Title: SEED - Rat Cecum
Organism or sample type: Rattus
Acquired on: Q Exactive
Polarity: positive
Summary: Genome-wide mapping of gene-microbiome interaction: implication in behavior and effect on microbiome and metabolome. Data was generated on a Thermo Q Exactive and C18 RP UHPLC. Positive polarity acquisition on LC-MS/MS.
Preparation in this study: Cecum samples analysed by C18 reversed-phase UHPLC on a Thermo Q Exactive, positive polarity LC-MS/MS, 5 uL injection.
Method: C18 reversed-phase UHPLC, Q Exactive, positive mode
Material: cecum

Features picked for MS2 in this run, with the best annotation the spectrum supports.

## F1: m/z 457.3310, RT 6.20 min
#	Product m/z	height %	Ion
1	95.0856	23	C7H11+
2	107.0856	22	C8H11+
3	145.1011	23	C11H13+
4	149.0961	100	C10H13O+
5	175.1484	24	C13H19+
6	177.1635	25	C13H21+
7	185.1323	24	C14H17+
8	187.1481	31	C14H19+
9	189.1637	27	C14H21+
10	411.3240	30	C28H43O2+ (loss of CH2O2)
Annotation?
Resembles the [M+H]+ spectrum of Betulonic acid (C=C(C)C1CCC2(C(=O)O)CCC3(C)C(CCC4C5(C)CCC(=O)C(C)(C)C5CCC43C)C12, m/z 455.3520); the precursor differs by +O -CH2. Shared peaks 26, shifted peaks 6. That gives C29H44O4 ([M+H]+). The link is tentative.

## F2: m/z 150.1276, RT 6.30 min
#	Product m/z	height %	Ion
1	79.0547	1	C6H7+ (loss of C4H9N)
2	81.0698	3	C6H9+ (loss of C4H7N)
3	93.0698	10	C7H9+ (loss of C3H7N)
4	95.0853	4	C7H11+ (loss of C3H5N)
5	105.0698	3	C8H9+ (loss of C2H7N)
6	107.0855	7	C8H11+ (loss of C2H5N)
7	109.0761	3
8	110.0834	2
9	121.1015	2	C9H13+ (loss of CH3N)
10	150.1276	100	C10H16N+ (precursor)
What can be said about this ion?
Ion formula C10H16N+; adduct and structure open.

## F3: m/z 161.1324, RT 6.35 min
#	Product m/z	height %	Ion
1	55.0547	2
2	69.0701	3	C5H9+ (loss of C7H8)
3	81.0700	2
4	91.0540	5	C7H7+ (loss of C5H10)
5	105.0698	27	C8H9+ (loss of C4H8)
6	119.0855	58	C9H11+ (loss of C3H6)
7	120.0884	2
8	133.1010	20	C10H13+ (loss of C2H4)
9	159.1166	2
10	161.1325	100	C12H17+ (precursor)
What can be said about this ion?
Ion formula C12H17+; adduct and structure open.

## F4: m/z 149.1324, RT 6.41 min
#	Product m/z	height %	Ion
1	79.0543	22	C6H7+ (loss of C5H10)
2	81.0700	26	C6H9+ (loss of C5H8)
3	91.0541	21	C7H7+ (loss of C4H10)
4	93.0699	96	C7H9+ (loss of C4H8)
5	105.0337	9
6	107.0856	49	C8H11+ (loss of C3H6)
7	121.0282	24
8	121.1010	43	C9H13+ (loss of C2H4)
9	131.0853	24
10	149.1323	100	C11H17+ (precursor)
Which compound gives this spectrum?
Ion formula C11H17+; adduct and structure open.

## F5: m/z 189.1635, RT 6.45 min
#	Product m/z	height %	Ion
1	81.0701	14	C6H9+
2	95.0853	18	C7H11+ (loss of C7H10)
3	105.0698	22	C8H9+ (loss of C6H12)
4	107.0853	8	C8H11+ (loss of C6H10)
5	119.0854	32	C9H11+ (loss of C5H10)
6	133.1008	45	C10H13+ (loss of C4H8)
7	147.1168	33	C11H15+ (loss of C3H6)
8	149.0234	23
9	161.1327	9	C12H17+ (loss of C2H4)
10	189.1634	100	C14H21+ (precursor)
What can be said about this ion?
Ion formula C14H21+; adduct and structure open.

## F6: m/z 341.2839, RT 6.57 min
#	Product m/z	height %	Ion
1	95.0854	19	C7H11+
2	109.1009	18	C8H13+
3	121.1010	19	C9H13+
4	135.1167	16	C10H15+
5	149.1327	10	C11H17+
6	159.1169	9	C12H15+
7	213.1640	16	C16H21+
8	227.1797	8	C17H23+
9	323.2731	83	C24H35+ (loss of H2O)
10	341.2841	100	C24H37O+ (precursor)
Best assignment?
Ion formula C24H37O+; adduct and structure open. Class: Steroids and steroid derivatives.

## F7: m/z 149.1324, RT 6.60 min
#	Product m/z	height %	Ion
1	67.0544	6	C5H7+ (loss of C6H10)
2	69.0701	7	C5H9+ (loss of C6H8)
3	79.0543	13	C6H7+ (loss of C5H10)
4	81.0700	28	C6H9+ (loss of C5H8)
5	91.0541	7	C7H7+ (loss of C4H10)
6	93.0698	61	C7H9+ (loss of C4H8)
7	107.0854	52	C8H11+ (loss of C3H6)
8	121.0282	24
9	121.1010	30	C9H13+ (loss of C2H4)
10	149.1324	100	C11H17+ (precursor)
Which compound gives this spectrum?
Ion formula C11H17+; adduct and structure open.

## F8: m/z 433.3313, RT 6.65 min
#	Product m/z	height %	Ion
1	85.0647	4
2	123.0800	4
3	147.1171	4
4	161.1326	31	C12H17+
5	255.2103	26	C19H27+
6	273.2212	100	C19H29O+
7	274.2239	6
8	310.1841	4
9	415.3216	18	C27H43O3+ (loss of H2O)
10	433.3292	7	C27H45O4+ (precursor)
Which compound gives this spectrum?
Ion formula C27H45O4+; adduct and structure open.

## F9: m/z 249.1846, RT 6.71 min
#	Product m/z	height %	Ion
1	81.0700	28	C6H9+
2	93.0699	39	C7H9+
3	95.0856	34	C7H11+
4	107.0856	41	C8H11+
5	121.1009	43	C9H13+
6	133.1011	23	C10H13+
7	135.1168	86	C10H15+
8	189.1632	24	C14H21+ (loss of C2H4O2)
9	231.1743	21	C16H23O+ (loss of H2O)
10	249.1846	100	C16H25O2+ (precursor)
What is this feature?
Ion formula C16H25O2+; adduct and structure open.

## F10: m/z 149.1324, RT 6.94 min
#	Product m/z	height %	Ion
1	67.0545	13	C5H7+ (loss of C6H10)
2	69.0701	10	C5H9+ (loss of C6H8)
3	79.0543	18	C6H7+ (loss of C5H10)
4	81.0700	34	C6H9+ (loss of C5H8)
5	91.0541	4	C7H7+ (loss of C4H10)
6	93.0698	70	C7H9+ (loss of C4H8)
7	107.0854	57	C8H11+ (loss of C3H6)
8	121.0281	18
9	121.1009	29	C9H13+ (loss of C2H4)
10	149.1323	100	C11H17+ (precursor)
Best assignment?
Ion formula C11H17+; adduct and structure open.

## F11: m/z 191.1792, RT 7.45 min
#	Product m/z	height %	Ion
1	69.0702	13	C5H9+
2	83.0854	6	C6H11+
3	93.0699	17	C7H9+ (loss of C7H14)
4	95.0854	43	C7H11+ (loss of C7H12)
5	107.0856	33	C8H11+ (loss of C6H12)
6	109.1011	25	C8H13+ (loss of C6H10)
7	121.1010	59	C9H13+ (loss of C5H10)
8	135.1168	46	C10H15+ (loss of C4H8)
9	149.1322	11	C11H17+ (loss of C3H6)
10	191.1792	100	C14H23+ (precursor)
Best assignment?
Ion formula C14H23+; adduct and structure open.

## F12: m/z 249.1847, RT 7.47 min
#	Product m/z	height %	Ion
1	95.0854	10	C7H11+
2	121.1019	5	C9H13+
3	133.1010	8	C10H13+
4	133.9259	5
5	135.1164	6	C10H15+
6	147.1168	11	C11H15+
7	203.1790	100	C15H23+ (loss of CH2O2)
8	249.1839	10	C16H25O2+ (precursor)
Annotation?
Likely formula C16H24O2 ([M+H]+, ion C16H25O2+).
Possible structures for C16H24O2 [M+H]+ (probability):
6% CC1(C)CCCC2(C)C3CCOC(=O)C3=CCC12
4% CC1=CCC2C(C)(C)CCCC23C(=O)OCCC13
3% CC(C)C1CCC2(C)C(C)CC=C3C(=O)OC1C32
87% not listed

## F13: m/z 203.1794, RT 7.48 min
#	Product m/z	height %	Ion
1	95.0855	20	C7H11+
2	105.0703	13	C8H9+ (loss of C7H14)
3	109.1015	13	C8H13+ (loss of C7H10)
4	111.9681	24
5	112.9669	5
6	119.0857	25	C9H11+ (loss of C6H12)
7	133.1010	40	C10H13+ (loss of C5H10)
8	147.1166	36	C11H15+ (loss of C4H8)
9	161.1319	16	C12H17+ (loss of C3H6)
10	203.1794	100	C15H23+ (precursor)
Best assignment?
Ion formula C15H23+; adduct and structure open.

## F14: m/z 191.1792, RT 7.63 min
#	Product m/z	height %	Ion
1	69.0701	15	C5H9+
2	81.0701	11	C6H9+
3	93.0698	14	C7H9+ (loss of C7H14)
4	95.0855	48	C7H11+ (loss of C7H12)
5	107.0855	26	C8H11+ (loss of C6H12)
6	109.1012	26	C8H13+ (loss of C6H10)
7	121.1011	60	C9H13+ (loss of C5H10)
8	135.1167	50	C10H15+ (loss of C4H8)
9	149.1325	11	C11H17+ (loss of C3H6)
10	191.1792	100	C14H23+ (precursor)
Best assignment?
Ion formula C14H23+; adduct and structure open.

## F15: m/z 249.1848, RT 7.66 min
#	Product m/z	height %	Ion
1	95.0856	10	C7H11+
2	107.0853	5	C8H11+
3	119.0855	11	C9H11+
4	133.1012	15	C10H13+
5	147.1174	14	C11H15+
6	167.1066	5	C10H15O2+ (loss of C6H10)
7	202.1663	9
8	203.1794	100	C15H23+ (loss of CH2O2)
9	204.1831	8
10	249.1847	16	C16H25O2+ (precursor)
Which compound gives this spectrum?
Likely formula C16H24O2 ([M+H]+, ion C16H25O2+).

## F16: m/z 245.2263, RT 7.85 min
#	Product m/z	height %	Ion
1	95.0854	19	C7H11+
2	109.1014	10	C8H13+
3	119.0855	21	C9H11+
4	121.1010	20	C9H13+
5	133.1010	31	C10H13+
6	147.1168	30	C11H15+ (loss of C7H14)
7	161.1322	23	C12H17+ (loss of C6H12)
8	163.1484	9	C12H19+ (loss of C6H10)
9	175.1482	21	C13H19+ (loss of C5H10)
10	245.2261	100	C18H29+ (precursor)
Annotation?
Ion formula C18H29+; adduct and structure open.

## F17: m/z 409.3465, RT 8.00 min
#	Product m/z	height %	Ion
1	95.0854	45	C7H11+
2	107.0854	31	C8H11+
3	109.1015	29	C8H13+
4	161.1332	28	C12H17+
5	175.1481	31	C13H19+
6	177.1638	35	C13H21+
7	201.1642	52	C15H21+
8	203.1796	37	C15H23+
9	215.1792	29	C16H23+
10	409.3465	100	C29H45O+ (precursor)
Best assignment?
Ion formula C29H45O+; adduct and structure open.

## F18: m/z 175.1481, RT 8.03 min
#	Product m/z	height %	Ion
1	69.0702	3	C5H9+
2	81.0697	3	C6H9+ (loss of C7H10)
3	95.0854	8	C7H11+ (loss of C6H8)
4	105.0697	10	C8H9+ (loss of C5H10)
5	119.0855	52	C9H11+ (loss of C4H8)
6	133.1011	38	C10H13+ (loss of C3H6)
7	133.9288	8
8	147.1167	8	C11H15+ (loss of C2H4)
9	151.9385	17
10	175.1480	100	C13H19+ (precursor)
What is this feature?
Ion formula C13H19+; adduct and structure open.

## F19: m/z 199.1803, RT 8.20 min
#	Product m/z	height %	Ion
1	74.0965	100	C4H12N+
2	91.0544	31	C7H7+
3	100.0758	35	C5H10NO+ (loss of C6H13N)
4	107.9486	6
5	115.9644	9
6	116.9615	6
7	117.9593	67
8	134.9725	6
9	135.9702	31
10	199.1807	26	C11H23N2O+ (precursor)
Identity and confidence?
Likely formula C11H22N2O ([M+H]+, ion C11H23N2O+). Class: Organic carbonic acids and derivatives.
Possible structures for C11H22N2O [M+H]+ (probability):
38% 3-cyclohexyl-1,1-diethylurea, CCN(CC)C(=O)NC1CCCCC1
62% not listed

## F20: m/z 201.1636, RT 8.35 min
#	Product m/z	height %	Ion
1	105.8943	9
2	117.9594	15
3	119.9576	11
4	145.1013	19	C11H13+ (loss of C4H8)
5	159.1171	41	C12H15+ (loss of C3H6)
6	201.1633	100	C15H21+ (precursor)
Best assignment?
Ion formula C15H21+; adduct and structure open.
